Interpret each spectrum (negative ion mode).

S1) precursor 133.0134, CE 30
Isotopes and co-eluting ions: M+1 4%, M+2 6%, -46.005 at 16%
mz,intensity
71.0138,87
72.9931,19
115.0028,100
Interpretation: Composition C4H5O5-; not identified further. Eluted at 10.0 min.
Peak assignments: m/z 115.0028 C4H3O4-; m/z 72.9931 C2HO3-; m/z 71.0138 C3H3O2-

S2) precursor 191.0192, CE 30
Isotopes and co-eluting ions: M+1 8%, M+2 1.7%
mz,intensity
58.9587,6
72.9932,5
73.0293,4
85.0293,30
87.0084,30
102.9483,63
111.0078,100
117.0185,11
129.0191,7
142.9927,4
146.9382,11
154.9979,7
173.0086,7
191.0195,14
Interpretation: Neutral formula C6H8O7 ([M-H]-); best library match Citric acid, SMILES O=C(O)CC(O)(CC(=O)O)C(=O)O. Eluted at 9.6 min.
Peak assignments: m/z 191.0195 C6H7O7- (precursor); m/z 173.0086 C6H5O6-; m/z 129.0191 C5H5O4-; m/z 111.0078 C5H3O3-; m/z 87.0084 C3H3O3-; m/z 85.0293 C4H5O2-

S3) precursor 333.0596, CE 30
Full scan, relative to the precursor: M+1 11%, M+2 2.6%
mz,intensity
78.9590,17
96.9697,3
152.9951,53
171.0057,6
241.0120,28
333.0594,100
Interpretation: C9H18O11P-; most likely C9H19O11P as [M-H]-. No structure assigned. Eluted at 10.2 min.
Peak assignments: m/z 333.0594 C9H18O11P- (precursor); m/z 241.0120 C6H10O8P-; m/z 171.0057 C3H8O6P-; m/z 152.9951 C3H6O5P-; m/z 96.9697 H2O4P-; m/z 78.9590 O3P-
Possible structures for C9H19O11P [M-H]- (probability): Glycerylphosphoinositol, O=P(O)(OCC(O)CO)OC1C(O)C(O)C(O)C(O)C1O: 49%; O=P(O)(OCC(O)CO)OC1OC(CO)C(O)C(O)C1O: 7%; O=P(O)(OC(CO)CO)OC1C(O)C(O)C(O)C(O)C1O (in silico): 3%; something else: 41%

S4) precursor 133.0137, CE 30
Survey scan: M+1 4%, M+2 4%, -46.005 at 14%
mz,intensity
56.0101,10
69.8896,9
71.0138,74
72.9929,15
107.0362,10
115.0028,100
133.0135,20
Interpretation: Composition C4H5O5-; not identified further. Eluted at 10.0 min.
Peak assignments: m/z 133.0135 C4H5O5- (precursor); m/z 115.0028 C4H3O4-; m/z 72.9929 C2HO3-; m/z 71.0138 C3H3O2-

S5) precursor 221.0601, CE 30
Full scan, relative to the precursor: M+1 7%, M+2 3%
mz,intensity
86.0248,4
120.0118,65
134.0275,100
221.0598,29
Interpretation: [M-H]- of C7H14N2O4S: Cystathionine, NC(CCSCC(N)C(=O)O)C(=O)O. Class: Carboxylic acids and derivatives. Eluted at 10.2 min.
Peak assignments: m/z 221.0598 C7H13N2O4S- (precursor); m/z 134.0275 C4H8NO2S-; m/z 120.0118 C3H6NO2S-; m/z 86.0248 C3H4NO2-
Possible structures for C7H14N2O4S [M-H]- (probability): Cystathionine, NC(CCSCC(N)C(=O)O)C(=O)O: 96%; something else: 4%

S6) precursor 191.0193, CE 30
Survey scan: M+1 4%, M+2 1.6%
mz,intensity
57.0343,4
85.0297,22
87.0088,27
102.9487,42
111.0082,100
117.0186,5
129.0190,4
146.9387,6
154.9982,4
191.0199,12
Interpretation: C6H8O7, seen as [M-H]-. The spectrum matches Citric acid, O=C(O)CC(O)(CC(=O)O)C(=O)O (MSI level 2). Stereochemistry is not determined. Eluted at 10.2 min.
Peak assignments: m/z 191.0199 C6H7O7- (precursor); m/z 129.0190 C5H5O4-; m/z 111.0082 C5H3O3-; m/z 87.0088 C3H3O3-; m/z 85.0297 C4H5O2-; m/z 57.0343 C3H5O-

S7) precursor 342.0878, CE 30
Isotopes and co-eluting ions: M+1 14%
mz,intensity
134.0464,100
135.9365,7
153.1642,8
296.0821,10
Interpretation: Composition C12H16N5O5S-; not identified further. Class: 5'-deoxyribonucleosides. Eluted at 9.9 min.
Peak assignments: m/z 296.0821 C11H14N5O3S-

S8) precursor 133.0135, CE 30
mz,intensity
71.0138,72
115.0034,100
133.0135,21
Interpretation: Composition C4H5O5-; not identified further. Eluted at 9.9 min.
Peak assignments: m/z 133.0135 C4H5O5- (precursor); m/z 115.0034 C4H3O4-; m/z 71.0138 C3H3O2-

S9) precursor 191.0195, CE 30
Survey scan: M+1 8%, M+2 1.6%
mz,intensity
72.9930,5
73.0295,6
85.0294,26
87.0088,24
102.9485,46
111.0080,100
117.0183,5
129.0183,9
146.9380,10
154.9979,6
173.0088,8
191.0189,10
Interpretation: Citric acid, C6H8O7, [M-H]-, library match (level 2). SMILES O=C(O)CC(O)(CC(=O)O)C(=O)O Stereochemistry is not determined. Eluted at 9.8 min.
Peak assignments: m/z 191.0189 C6H7O7- (precursor); m/z 173.0088 C6H5O6-; m/z 129.0183 C5H5O4-; m/z 111.0080 C5H3O3-; m/z 87.0088 C3H3O3-; m/z 85.0294 C4H5O2-

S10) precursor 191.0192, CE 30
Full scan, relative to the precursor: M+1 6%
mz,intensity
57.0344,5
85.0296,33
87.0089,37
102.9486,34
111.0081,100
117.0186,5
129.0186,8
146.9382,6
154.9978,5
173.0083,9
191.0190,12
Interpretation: Citric acid, C6H8O7, [M-H]-, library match (level 2). SMILES O=C(O)CC(O)(CC(=O)O)C(=O)O. Eluted at 10.0 min.
Peak assignments: m/z 191.0190 C6H7O7- (precursor); m/z 173.0083 C6H5O6-; m/z 129.0186 C5H5O4-; m/z 111.0081 C5H3O3-; m/z 87.0089 C3H3O3-; m/z 85.0296 C4H5O2-; m/z 57.0344 C3H5O-

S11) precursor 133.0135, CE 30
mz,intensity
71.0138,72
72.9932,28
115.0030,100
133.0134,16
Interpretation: Composition C4H5O5-; not identified further. Eluted at 9.6 min.
Peak assignments: m/z 133.0134 C4H5O5- (precursor); m/z 115.0030 C4H3O4-; m/z 72.9932 C2HO3-; m/z 71.0138 C3H3O2-

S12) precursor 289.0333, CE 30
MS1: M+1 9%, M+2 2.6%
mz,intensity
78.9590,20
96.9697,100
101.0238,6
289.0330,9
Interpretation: C7H14O10P-; most likely C7H15O10P as [M-H]-. No structure assigned. Eluted at 9.7 min.
Peak assignments: m/z 289.0330 C7H14O10P- (precursor); m/z 101.0238 C4H5O3-; m/z 96.9697 H2O4P-; m/z 78.9590 O3P-
Possible structures for C7H15O10P [M-H]- (probability): Sedoheptulose 7-phosphate, O=C(CO)C(O)C(O)C(O)C(O)COP(=O)(O)O: 30%; O=P(O)(O)OCC1(O)OC(CO)C(O)C(O)C1O: 9%; glycero-manno-heptose 7-phosphate, O=P(O)(O)OCC(O)C1OC(O)C(O)C(O)C1O: 5%; glycero-manno-heptose 1-phosphate, O=P(O)(O)OC1OC(C(O)CO)C(O)C(O)C1O: 4%; O=P(O)(O)OCC1OC(O)(CO)C(O)C(O)C1O: 4%; something else: 48%

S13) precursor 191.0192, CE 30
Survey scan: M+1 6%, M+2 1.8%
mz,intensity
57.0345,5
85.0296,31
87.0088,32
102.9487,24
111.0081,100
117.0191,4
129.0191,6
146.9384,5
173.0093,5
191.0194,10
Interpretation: [M-H]-, C6H8O7, O=C(O)CC(O)(CC(=O)O)C(=O)O, Citric acid [level 2]. Eluted at 10.0 min.
Peak assignments: m/z 191.0194 C6H7O7- (precursor); m/z 173.0093 C6H5O6-; m/z 129.0191 C5H5O4-; m/z 111.0081 C5H3O3-; m/z 87.0088 C3H3O3-; m/z 85.0296 C4H5O2-; m/z 57.0345 C3H5O-

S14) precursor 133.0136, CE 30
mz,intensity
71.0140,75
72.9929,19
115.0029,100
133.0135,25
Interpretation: Composition C4H5O5-; not identified further. Eluted at 9.7 min.
Peak assignments: m/z 133.0135 C4H5O5- (precursor); m/z 115.0029 C4H3O4-; m/z 72.9929 C2HO3-; m/z 71.0140 C3H3O2-

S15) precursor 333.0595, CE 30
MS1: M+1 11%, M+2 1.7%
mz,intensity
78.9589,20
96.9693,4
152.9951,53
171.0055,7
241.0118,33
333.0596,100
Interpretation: C9H18O11P-; most likely C9H19O11P as [M-H]-. No structure assigned. Eluted at 10.0 min.
Peak assignments: m/z 333.0596 C9H18O11P- (precursor); m/z 241.0118 C6H10O8P-; m/z 171.0055 C3H8O6P-; m/z 152.9951 C3H6O5P-; m/z 96.9693 H2O4P-; m/z 78.9589 O3P-
Possible structures for C9H19O11P [M-H]- (probability): Glycerylphosphoinositol, O=P(O)(OCC(O)CO)OC1C(O)C(O)C(O)C(O)C1O: 49%; O=P(O)(OCC(O)CO)OC1OC(CO)C(O)C(O)C1O: 7%; O=P(O)(OC(CO)CO)OC1C(O)C(O)C(O)C(O)C1O (in silico): 3%; something else: 41%

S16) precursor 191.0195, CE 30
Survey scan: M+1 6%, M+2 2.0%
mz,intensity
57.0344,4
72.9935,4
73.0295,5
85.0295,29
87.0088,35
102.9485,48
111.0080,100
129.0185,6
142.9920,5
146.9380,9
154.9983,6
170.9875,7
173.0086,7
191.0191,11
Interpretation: [M-H]- of Citric acid (C6H8O7); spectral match. O=C(O)CC(O)(CC(=O)O)C(=O)O. Eluted at 9.9 min.
Peak assignments: m/z 191.0191 C6H7O7- (precursor); m/z 173.0086 C6H5O6-; m/z 129.0185 C5H5O4-; m/z 111.0080 C5H3O3-; m/z 87.0088 C3H3O3-; m/z 85.0295 C4H5O2-; m/z 57.0344 C3H5O-

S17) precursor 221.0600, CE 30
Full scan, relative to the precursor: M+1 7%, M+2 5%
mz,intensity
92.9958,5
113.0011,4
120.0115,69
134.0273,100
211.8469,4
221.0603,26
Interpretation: [M-H]- of C7H14N2O4S: Cystathionine, NC(CCSCC(N)C(=O)O)C(=O)O. Class: Carboxylic acids and derivatives. Eluted at 10.3 min.
Peak assignments: m/z 221.0603 C7H13N2O4S- (precursor); m/z 134.0273 C4H8NO2S-; m/z 120.0115 C3H6NO2S-
Possible structures for C7H14N2O4S [M-H]- (probability): Cystathionine, NC(CCSCC(N)C(=O)O)C(=O)O: 96%; something else: 4%

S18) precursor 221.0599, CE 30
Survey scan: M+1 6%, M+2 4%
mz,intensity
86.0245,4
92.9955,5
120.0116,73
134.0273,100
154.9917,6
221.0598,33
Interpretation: [M-H]- of C7H14N2O4S: Cystathionine, NC(CCSCC(N)C(=O)O)C(=O)O. Eluted at 10.0 min.
Peak assignments: m/z 221.0598 C7H13N2O4S- (precursor); m/z 154.9917 C5H3N2O2S-; m/z 134.0273 C4H8NO2S-; m/z 120.0116 C3H6NO2S-; m/z 86.0245 C3H4NO2-
Possible structures for C7H14N2O4S [M-H]- (probability): Cystathionine, NC(CCSCC(N)C(=O)O)C(=O)O: 95%; something else: 5%

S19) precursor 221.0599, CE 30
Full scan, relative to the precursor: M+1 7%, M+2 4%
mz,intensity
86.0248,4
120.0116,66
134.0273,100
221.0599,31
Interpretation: [M-H]- of C7H14N2O4S: Cystathionine, NC(CCSCC(N)C(=O)O)C(=O)O. Eluted at 10.1 min.
Peak assignments: m/z 221.0599 C7H13N2O4S- (precursor); m/z 134.0273 C4H8NO2S-; m/z 120.0116 C3H6NO2S-; m/z 86.0248 C3H4NO2-
Possible structures for C7H14N2O4S [M-H]- (probability): Cystathionine, NC(CCSCC(N)C(=O)O)C(=O)O: 96%; something else: 4%

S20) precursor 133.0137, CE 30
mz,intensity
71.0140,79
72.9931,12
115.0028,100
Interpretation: Composition C4H5O5-; not identified further. Eluted at 9.8 min.
Peak assignments: m/z 115.0028 C4H3O4-; m/z 72.9931 C2HO3-; m/z 71.0140 C3H3O2-

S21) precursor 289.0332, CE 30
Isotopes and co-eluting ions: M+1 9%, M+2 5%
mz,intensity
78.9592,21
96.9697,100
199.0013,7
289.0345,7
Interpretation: C7H14O10P-; most likely C7H15O10P as [M-H]-. No structure assigned. Class: Organooxygen compounds. Eluted at 9.6 min.
Peak assignments: m/z 289.0345 C7H14O10P- (precursor); m/z 199.0013 C4H8O7P-; m/z 96.9697 H2O4P-; m/z 78.9592 O3P-
Possible structures for C7H15O10P [M-H]- (probability): O=CC(O)C(O)C(O)C(O)C(O)COP(=O)(O)O: 11%; O=P(O)(O)OCC1OC(O)(CO)C(O)C(O)C1O: 6%; something else: 83%

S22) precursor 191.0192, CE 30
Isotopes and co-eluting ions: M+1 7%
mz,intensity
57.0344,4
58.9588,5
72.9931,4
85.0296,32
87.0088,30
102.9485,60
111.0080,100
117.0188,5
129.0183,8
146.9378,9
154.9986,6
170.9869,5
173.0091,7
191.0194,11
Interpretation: [M-H]-, C6H8O7, O=C(O)CC(O)(CC(=O)O)C(=O)O, Citric acid [level 2]. Eluted at 9.8 min.
Peak assignments: m/z 191.0194 C6H7O7- (precursor); m/z 173.0091 C6H5O6-; m/z 129.0183 C5H5O4-; m/z 111.0080 C5H3O3-; m/z 87.0088 C3H3O3-; m/z 85.0296 C4H5O2-; m/z 57.0344 C3H5O-

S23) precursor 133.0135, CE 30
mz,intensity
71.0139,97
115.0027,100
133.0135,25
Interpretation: Composition C4H5O5-; not identified further. Eluted at 10.1 min.
Peak assignments: m/z 133.0135 C4H5O5- (precursor); m/z 115.0027 C4H3O4-; m/z 71.0139 C3H3O2-

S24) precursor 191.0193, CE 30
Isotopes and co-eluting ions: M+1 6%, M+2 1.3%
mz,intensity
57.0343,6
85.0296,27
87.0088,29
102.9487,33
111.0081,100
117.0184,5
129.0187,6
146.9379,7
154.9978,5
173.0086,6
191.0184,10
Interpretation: [M-H]- of Citric acid (C6H8O7); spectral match. O=C(O)CC(O)(CC(=O)O)C(=O)O. Eluted at 10.1 min.
Peak assignments: m/z 191.0184 C6H7O7- (precursor); m/z 173.0086 C6H5O6-; m/z 129.0187 C5H5O4-; m/z 111.0081 C5H3O3-; m/z 87.0088 C3H3O3-; m/z 85.0296 C4H5O2-; m/z 57.0343 C3H5O-

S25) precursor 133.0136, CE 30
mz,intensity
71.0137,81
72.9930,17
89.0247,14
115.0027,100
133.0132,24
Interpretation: Composition C4H5O5-; not identified further. Eluted at 9.8 min.
Peak assignments: m/z 133.0132 C4H5O5- (precursor); m/z 115.0027 C4H3O4-; m/z 89.0247 C3H5O3-; m/z 72.9930 C2HO3-; m/z 71.0137 C3H3O2-

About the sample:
Instrument: Thermo Q Exactive HF hybrid Orbitrap
Run type: pooled QC
Sample: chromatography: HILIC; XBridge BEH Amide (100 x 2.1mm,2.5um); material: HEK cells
Project: Photoaffinity ligand of Cystic Fibrosis corrector VX-445 identifies SCCPDH as an off-target
